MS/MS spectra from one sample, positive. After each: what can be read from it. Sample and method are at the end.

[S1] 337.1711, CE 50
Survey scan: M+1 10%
60.0557	15
70.0650	100	C4H8N+
72.0807	28	C4H10N+
114.1025	17	C5H12N3+
124.0393	21	C6H6NO2+
125.0429	21
175.1186	18	C6H15N4O2+
337.1724	59	C12H25N4O7+ (precursor)
Ion C12H25N4O7+, likely [M+H]+ of C12H24N4O7; structure open. Estimated probability 0.92. Eluted at 13.6 min.
Candidates for C12H24N4O7 [M+H]+, with the chance of each: NC(N)=NCCCC(NCC(=O)C(O)C(O)C(O)CO)C(=O)O (0.04); N2-Fructopyranosylarginine, N=C(N)NCCCC(NCC1(O)OCC(O)C(O)C1O)C(=O)O (0.04); NC(N)=NCCCC(N)C(=O)OCC1OC(O)C(O)C(O)C1O (0.04); not listed (0.88)

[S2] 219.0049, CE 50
65.0385	76	C5H5+
85.8944	23
93.0338	43	C6H5O+
121.0285	100	C7H5O2+
136.9317	41
154.9422	25
Ion formula C7H8O6P+; adduct and structure open. Estimated probability 0.99. Eluted at 13.7 min.

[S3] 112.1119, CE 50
46.9745	7
71.0682	8
84.0808	24	C5H10N+
112.1118	100	C7H14N+ (precursor)
Ion formula C7H14N+; adduct and structure open. Possibly formed in the source. Estimated probability 0.99. Eluted at 13.8 min.

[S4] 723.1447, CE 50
83.0604	15	C4H7N2+
84.0806	77	C5H10N+
86.0964	51	C5H12N+
93.0446	15	C5H5N2+
95.0608	7
110.0713	100	C5H8N3+
120.0806	33	C8H10N+
127.0317	7	C2H5F2N2O2+
129.1023	36	C6H13N2O+
131.0810	7	C5H11N2O2+
136.0756	8	C8H10NO+
136.0875	8
159.0922	7
185.0928	7
C23H30F3N4O19+ fits the precursor and fragments; [M+H]+ of C23H29F3N4O19. Structure not assigned. Eluted at 15.8 min.

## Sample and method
Acquired on: Thermo Orbitrap Exploris 240
This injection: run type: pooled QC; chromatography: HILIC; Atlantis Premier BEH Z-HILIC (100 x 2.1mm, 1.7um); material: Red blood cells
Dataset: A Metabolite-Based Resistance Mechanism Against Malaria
